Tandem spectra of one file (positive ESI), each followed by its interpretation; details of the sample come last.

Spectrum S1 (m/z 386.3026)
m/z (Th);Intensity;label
55.053;10;C4H7+
62.012;13;
72.079;29;C4H10N+
86.096;98;C5H12N+
132.100;60;
167.086;12;C13H11+
170.061;14;C11H8NO+
170.097;18;C12H12N+
174.148;62;C9H20NO2+
185.164;100;C10H21N2O+
189.127;8;C13H17O+
212.070;8;
213.160;17;C11H21N2O2+
273.218;9;C14H29N2O3+
312.140;7;
332.183;6;
352.096;7;
368.082;7;
Call: Ion C20H40N3O4+, likely [M+H]+ of C20H39N3O4; structure open. Observed at 4.7 min.

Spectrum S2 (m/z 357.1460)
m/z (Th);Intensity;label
84.043;4;
91.053;3;
170.060;66;C11H8NO+
212.107;48;C14H14NO+
255.113;100;C15H15N2O2+
273.123;36;C15H17N2O3+
339.133;34;C19H19N2O4+
Call: Ion formula probably C19H21N2O5+. Observed at 4.7 min.
Chance of each structure for C19H20N2O5 [M+H]+: CC(=O)CC(=O)N1C(=O)C2C(Cc3cccc4c3C2(O)C(=O)N4)C1(C)C (in silico) (0.15); other (0.85)

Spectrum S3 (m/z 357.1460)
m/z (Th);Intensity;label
170.061;56;C11H8NO+
212.106;31;C14H14NO+
255.113;100;C15H15N2O2+
256.117;3;
273.123;23;C15H17N2O3+
309.122;4;C18H17N2O3+
339.135;41;C19H19N2O4+
339.294;3;
Call: Ion formula probably C19H21N2O5+. Observed at 4.7 min.
Chance of each structure for C19H20N2O5 [M+H]+: CC(=O)CC(=O)N1C(=O)C2C(Cc3cccc4c3C2(O)C(=O)N4)C1(C)C (in silico) (0.15); other (0.85)

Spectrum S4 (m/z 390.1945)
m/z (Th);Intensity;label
69.044;9;C3H5N2+
69.069;6;C5H9+
81.045;11;C4H5N2+
85.039;12;C3H5N2O+
106.039;5;C5H4N3+
108.055;16;C5H6N3+
109.063;12;C5H7N3+•
120.055;8;C6H6N3+
130.065;18;C9H8N+
156.080;5;C11H10N+
162.030;9;C7H4N3O2+
163.061;11;C7H7N4O+
165.077;20;C7H9N4O+
183.104;8;
192.064;27;C8H8N4O2+•
193.072;100;C8H9N4O2+
198.128;15;C14H16N+
322.131;5;C17H16N5O2+
Call: [M+H]+, C22H23N5O2, C=CC(C)(C)C12CC3C(=O)NC(=Cc4c[nH]cn4)C(=O)N3C1Nc1ccccc12, Roquefortine C [level 2] The spectrum does not separate it from C=CC(C)(C)C12Cc3c(O)nc(Cc4c[nH]cn4)c(=O)n3C1Nc1ccccc12. Observed at 4.8 min.

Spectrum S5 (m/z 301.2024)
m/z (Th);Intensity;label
43.017;47;C2H3O+
55.053;21;C4H7+
81.069;21;C6H9+
93.069;63;C7H9+
99.079;22;
107.084;21;
111.079;50;C7H11O+
113.096;45;C7H13O+
123.117;25;C9H15+
129.055;53;C6H9O3+
135.080;37;C9H11O+
153.090;100;C9H13O2+
153.126;21;C10H17O+
171.101;71;C9H15O3+
219.175;27;C15H23O+
247.170;67;C16H23O2+
265.179;62;C16H25O3+
283.190;19;C16H27O4+
Call: Ion C16H29O5+, likely [M+H]+ of C16H28O5; structure open. Observed at 4.8 min.

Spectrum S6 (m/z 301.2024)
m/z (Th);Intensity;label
41.038;26;C3H5+
43.017;23;C2H3O+
43.053;44;C3H7+
55.017;8;C3H3O+
55.054;55;C4H7+
67.053;100;C5H7+
69.033;10;C4H5O+
69.069;17;C5H9+
79.054;33;C6H7+
83.086;11;C6H11+
91.053;79;C7H7+
93.069;54;C7H9+
95.085;20;C7H11+
103.054;17;C8H7+
105.069;54;C8H9+
107.049;12;C7H7O+
107.084;18;C8H11+
119.086;8;C9H11+
Call: Ion C16H29O5+, likely [M+H]+ of C16H28O5; structure open. Observed at 4.8 min.

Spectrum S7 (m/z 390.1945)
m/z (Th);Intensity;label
192.064;4;
193.073;74;C8H9N4O2+
198.128;9;C14H16N+
322.131;95;C17H16N5O2+
334.130;4;C18H16N5O2+
390.193;100;precursor
Call: [M+H]+, C22H23N5O2, C=CC(C)(C)C12CC3C(=O)NC(=Cc4c[nH]cn4)C(=O)N3C1Nc1ccccc12, Roquefortine C [level 2] Stereochemistry is not determined. Belongs to Organoheterocyclic compounds / Indoles and derivatives. Observed at 4.8 min.

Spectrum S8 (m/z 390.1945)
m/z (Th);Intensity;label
69.044;12;C3H5N2+
69.069;8;C5H9+
81.044;10;C4H5N2+
85.039;12;C3H5N2O+
97.039;5;C4H5N2O+
108.055;20;C5H6N3+
109.063;14;C5H7N3+•
120.055;5;C6H6N3+
130.065;20;C9H8N+
162.030;6;C7H4N3O2+
163.061;10;C7H7N4O+
165.077;18;C7H9N4O+
168.080;5;
183.104;5;
191.057;4;C8H7N4O2+
192.064;20;C8H8N4O2+•
193.072;100;C8H9N4O2+
198.128;16;C14H16N+
Call: Roquefortine C, C22H23N5O2, [M+H]+, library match (level 2). SMILES C=CC(C)(C)C12CC3C(=O)NC(=Cc4c[nH]cn4)C(=O)N3C1Nc1ccccc12 Could also be C=CC(C)(C)C12Cc3c(O)nc(Cc4c[nH]cn4)c(=O)n3C1Nc1ccccc12. Compound class: Indoles and derivatives. Observed at 4.8 min.

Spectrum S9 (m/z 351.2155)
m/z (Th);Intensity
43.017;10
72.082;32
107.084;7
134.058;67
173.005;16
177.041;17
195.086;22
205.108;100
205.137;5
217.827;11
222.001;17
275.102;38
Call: No annotation. Observed at 4.8 min.

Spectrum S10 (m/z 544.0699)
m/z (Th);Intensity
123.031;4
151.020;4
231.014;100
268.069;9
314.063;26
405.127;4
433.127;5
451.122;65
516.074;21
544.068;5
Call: Not annotated. Observed at 4.8 min.

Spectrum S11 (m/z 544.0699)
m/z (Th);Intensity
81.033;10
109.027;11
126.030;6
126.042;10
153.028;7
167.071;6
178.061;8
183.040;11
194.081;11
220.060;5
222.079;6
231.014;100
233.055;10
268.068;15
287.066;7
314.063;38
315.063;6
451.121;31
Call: No confident match or formula. Observed at 4.8 min.

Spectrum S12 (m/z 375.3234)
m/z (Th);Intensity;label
42.033;5;C2H4N+
43.017;12;C2H3O+
44.049;14;C2H6N+
55.054;13;C4H7+
56.049;5;C3H6N+
60.044;100;C2H6NO+
67.054;11;C5H7+
69.069;13;C5H9+
70.029;36;C3H4NO+
79.054;4;
81.070;13;C6H9+
83.085;7;C6H11+
84.044;6;C4H6NO+
85.029;4;
87.055;12;C3H7N2O+
88.039;25;C3H6NO2+
95.085;12;C7H11+
109.101;5;C8H13+
Call: Ion C20H43N2O4+, likely [M+H]+ of C20H42N2O4; structure open. Observed at 4.9 min.

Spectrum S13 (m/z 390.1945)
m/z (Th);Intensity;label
69.069;5;
130.065;4;C9H8N+
192.063;6;
193.072;85;C8H9N4O2+
198.128;10;C14H16N+
320.113;3;C17H14N5O2+
322.130;100;C17H16N5O2+
334.130;5;C18H16N5O2+
390.193;100;precursor
Call: [M+H]+ of Roquefortine C (C22H23N5O2); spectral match. C=CC(C)(C)C12CC3C(=O)NC(=Cc4c[nH]cn4)C(=O)N3C1Nc1ccccc12. Observed at 4.9 min.

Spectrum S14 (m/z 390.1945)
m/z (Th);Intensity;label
41.038;5;
69.044;9;C3H5N2+
69.069;6;C5H9+
81.045;9;C4H5N2+
85.039;9;C3H5N2O+
108.055;29;C5H6N3+
109.063;14;C5H7N3+•
110.070;9;C5H8N3+
125.034;5;C5H5N2O2+
130.065;20;C9H8N+
137.082;6;C6H9N4+
162.028;5;C7H4N3O2+
163.062;10;C7H7N4O+
165.077;21;C7H9N4O+
183.104;5;
192.064;24;C8H8N4O2+•
193.072;100;C8H9N4O2+
198.128;15;C14H16N+
Call: Putatively Roquefortine C (C22H23N5O2, [M+H]+): C=CC(C)(C)C12CC3C(=O)NC(=Cc4c[nH]cn4)C(=O)N3C1Nc1ccccc12 Stereochemistry is not determined. Observed at 4.9 min.

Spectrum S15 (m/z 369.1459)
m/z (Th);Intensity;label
98.059;9;C5H8NO+
140.070;6;C7H10NO2+
144.081;4;C10H10N+
170.060;47;C11H8NO+
182.081;100;C9H12NO3+
184.113;4;
186.126;7;C13H16N+
188.070;6;C11H10NO2+
200.106;3;
201.114;8;
202.122;9;C13H16NO+
212.106;9;C14H14NO+
323.139;12;C19H19N2O3+
333.123;5;C20H17N2O3+
341.150;79;C19H21N2O4+
351.134;17;C20H19N2O4+
369.145;98;precursor
Call: Ion C20H21N2O5+, likely [M+H]+ of C20H20N2O5; structure open. Observed at 4.9 min.

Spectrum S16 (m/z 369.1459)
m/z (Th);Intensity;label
43.054;6;C3H7+
98.059;7;C5H8NO+
106.064;7;C7H8N+
134.060;14;C8H8NO+
140.070;18;C7H10NO2+
142.065;15;C10H8N+
143.073;6;
144.081;19;C10H10N+
159.068;8;
160.075;16;C10H10NO+
170.060;100;C11H8NO+
170.096;16;C12H12N+
182.081;9;C9H12NO3+
186.090;8;C12H12NO+
201.113;20;C13H15NO+•
202.123;8;C13H16NO+
212.107;6;C14H14NO+
240.102;9;C15H14NO2+
Call: Ion C20H21N2O5+, likely [M+H]+ of C20H20N2O5; structure open. Observed at 4.9 min.

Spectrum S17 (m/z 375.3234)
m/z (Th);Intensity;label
43.017;9;C2H3O+
44.049;10;C2H6N+
45.044;4;
55.053;11;C4H7+
56.049;6;C3H6N+
60.044;100;C2H6NO+
69.069;13;C5H9+
70.028;23;C3H4NO+
81.070;9;C6H9+
83.084;8;
84.044;4;
85.028;4;
87.055;12;C3H7N2O+
88.039;18;C3H6NO2+
93.069;5;C7H9+
95.085;6;C7H11+
109.100;5;C8H13+
121.101;3;
Call: Ion C20H43N2O4+, likely [M+H]+ of C20H42N2O4; structure open. Observed at 4.9 min.

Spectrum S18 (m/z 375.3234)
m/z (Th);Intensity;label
44.049;7;C2H6N+
60.044;85;C2H6NO+
70.028;23;C3H4NO+
81.070;5;C6H9+
87.055;35;C3H7N2O+
88.039;100;C3H6NO2+
95.085;10;C7H11+
111.044;5;C6H7O2+
133.099;4;
262.253;5;C18H32N+
280.262;57;C18H34NO+
298.275;12;C18H36NO2+
304.263;23;C20H34NO+
322.274;27;C20H36NO2+
339.300;9;C20H39N2O2+
340.284;19;C20H38NO3+
357.312;26;C20H41N2O3+
375.321;80;precursor
Call: Ion C20H43N2O4+, likely [M+H]+ of C20H42N2O4; structure open. Observed at 4.9 min.

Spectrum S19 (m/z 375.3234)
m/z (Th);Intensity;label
43.017;11;C2H3O+
44.049;16;C2H6N+
46.028;5;CH4NO+
55.053;20;C4H7+
57.069;7;C4H9+
60.044;100;C2H6NO+
67.053;17;C5H7+
69.069;11;C5H9+
70.028;33;C3H4NO+
81.069;11;C6H9+
83.085;7;C6H11+
87.055;4;C3H7N2O+
88.038;24;C3H6NO2+
91.053;6;C7H7+
95.085;11;C7H11+
119.086;5;C9H11+
135.079;4;C9H11O+
280.262;8;C18H34NO+
Call: Ion C20H43N2O4+, likely [M+H]+ of C20H42N2O4; structure open. Observed at 4.9 min.

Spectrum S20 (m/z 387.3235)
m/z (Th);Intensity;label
60.044;3;C2H6NO+
70.029;4;C3H4NO+
87.055;47;C3H7N2O+
88.039;2;
310.273;3;C19H36NO2+
333.290;19;C21H37N2O+
351.301;30;C21H39N2O2+
352.284;5;C21H38NO3+
369.084;3;
369.311;68;C21H41N2O3+
370.314;3;
387.322;100;precursor
Call: Ion C21H43N2O4+, likely [M+H]+ of C21H42N2O4; structure open. Observed at 4.9 min.

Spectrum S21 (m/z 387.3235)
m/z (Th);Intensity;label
44.048;7;C2H6N+
60.044;16;C2H6NO+
70.028;20;C3H4NO+
87.055;100;C3H7N2O+
88.038;17;C3H6NO2+
292.263;6;C19H34NO+
310.274;5;C19H36NO2+
333.290;35;C21H37N2O+
334.274;8;C21H36NO2+
351.299;9;C21H39N2O2+
369.085;7;
369.310;19;C21H41N2O3+
387.322;10;precursor
Call: Ion C21H43N2O4+, likely [M+H]+ of C21H42N2O4; structure open. Observed at 4.9 min.

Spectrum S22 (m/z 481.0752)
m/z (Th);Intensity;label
221.068;74;C11H11NO4+•
222.076;64;C11H12NO4+
231.014;65;
248.055;88;
251.065;32;
275.079;67;
290.090;77;
291.097;59;
305.077;52;
357.107;100;
369.108;74;
387.117;32;C19H19N2O7+
398.111;30;C20H18N2O7+•
399.119;60;C20H19N2O7+
416.122;51;C20H20N2O8+•
417.130;68;C20H21N2O8+
463.061;29;C20H19N2O7S2+
481.073;82;precursor
Call: Ion C20H21N2O8S2+, likely [M+H]+ of C20H20N2O8S2; structure open. Observed at 4.9 min.
Chance of each structure for C20H20N2O8S2 [M+H]+: Gliovirin, COc1ccc(C2SSC34CC56OC5C=CC(O)C6ON3C(=O)C2NC4=O)c(O)c1OC (0.06); Dithioaspergillazine A, COc1ccc2cc(NC(=O)C34CC5(O)C(C=CC(O)C5ON3)SS4)c(=O)oc2c1OC (0.06); other (0.88)

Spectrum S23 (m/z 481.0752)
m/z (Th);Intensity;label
80.049;40;C5H6N+
132.044;46;C8H6NO+
134.059;32;C8H8NO+
160.038;40;C9H6NO2+
166.086;55;C9H12NO2+
167.070;45;C9H11O3+
178.060;38;
179.058;32;C9H9NO3+•
192.065;51;C10H10NO3+
194.081;100;C10H12NO3+
205.049;33;C11H9O4+
206.045;46;C10H8NO4+
221.068;93;C11H11NO4+•
222.076;100;C11H12NO4+
232.061;33;C12H10NO4+
233.031;37;
244.060;81;C13H10NO4+
275.078;71;
Call: Ion C20H21N2O8S2+, likely [M+H]+ of C20H20N2O8S2; structure open. Observed at 4.9 min.
Chance of each structure for C20H20N2O8S2 [M+H]+: Dithioaspergillazine A, COc1ccc2cc(NC(=O)C34CC5(O)C(C=CC(O)C5ON3)SS4)c(=O)oc2c1OC (0.15); COc1ccc2cc(NC(=O)C3NOC4C(O)C=CC5SSC3C54O)c(=O)oc2c1OC (0.12); COc1ccc(C=C2NC(=O)C34CC5(O)C(O)C=CC(SS3)C5ON4C2=O)c(O)c1OC (0.05); other (0.68)

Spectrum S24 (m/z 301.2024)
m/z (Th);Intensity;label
41.038;16;C3H5+
43.017;35;C2H3O+
43.053;100;C3H7+
55.017;17;C3H3O+
55.054;90;C4H7+
67.053;56;C5H7+
69.033;14;C4H5O+
69.069;11;C5H9+
77.038;47;C6H5+
79.054;29;C6H7+
81.070;37;C6H9+
83.084;19;
91.053;58;C7H7+
93.069;92;C7H9+
95.086;13;C7H11+
96.080;15;
105.069;79;C8H9+
115.055;19;C9H7+
Call: Ion C16H29O5+, likely [M+H]+ of C16H28O5; structure open. Observed at 4.9 min.

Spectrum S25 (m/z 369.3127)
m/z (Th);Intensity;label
113.070;3;
182.080;5;C9H12NO3+
333.290;100;C21H37N2O+
334.272;4;
341.150;7;
351.300;53;C21H39N2O2+
352.285;3;
369.311;17;precursor
Call: Composition C21H41N2O3+; not identified further. Observed at 4.9 min.

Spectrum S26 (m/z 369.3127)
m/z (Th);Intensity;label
56.048;4;
70.028;8;C3H4NO+
87.055;4;
135.116;4;
137.072;4;
170.060;15;
182.081;34;C9H12NO3+
188.107;4;
202.123;6;C13H16NO+
282.279;14;C18H36NO+
300.291;3;
323.138;4;
333.290;100;C21H37N2O+
341.150;12;
351.298;5;C21H39N2O2+
Call: Composition C21H41N2O3+; not identified further. Observed at 4.9 min.

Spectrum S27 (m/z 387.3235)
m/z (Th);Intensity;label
44.049;9;C2H6N+
60.044;64;C2H6NO+
67.053;6;C5H7+
69.069;7;C5H9+
70.029;20;C3H4NO+
81.070;6;C6H9+
87.055;90;C3H7N2O+
88.039;100;C3H6NO2+
97.101;6;C7H13+
135.117;8;C10H15+
137.133;7;C10H17+
292.264;21;C19H34NO+
310.272;11;C19H36NO2+
333.290;17;C21H37N2O+
334.272;7;C21H36NO2+
351.301;10;C21H39N2O2+
369.311;43;C21H41N2O3+
387.321;56;precursor
Call: Ion C21H43N2O4+, likely [M+H]+ of C21H42N2O4; structure open. Observed at 5.0 min.

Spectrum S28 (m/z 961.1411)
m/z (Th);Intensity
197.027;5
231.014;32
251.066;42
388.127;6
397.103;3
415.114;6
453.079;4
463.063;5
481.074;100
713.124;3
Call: No annotation. Observed at 5.0 min.

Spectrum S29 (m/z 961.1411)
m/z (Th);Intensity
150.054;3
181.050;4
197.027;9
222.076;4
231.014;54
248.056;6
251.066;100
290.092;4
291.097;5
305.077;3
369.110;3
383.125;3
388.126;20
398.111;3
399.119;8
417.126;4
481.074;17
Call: Unassigned. Observed at 5.0 min.

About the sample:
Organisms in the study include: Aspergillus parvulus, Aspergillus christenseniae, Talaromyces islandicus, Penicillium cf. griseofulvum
Mass spectrometer: 6545 Q-TOF LC/MS
Project: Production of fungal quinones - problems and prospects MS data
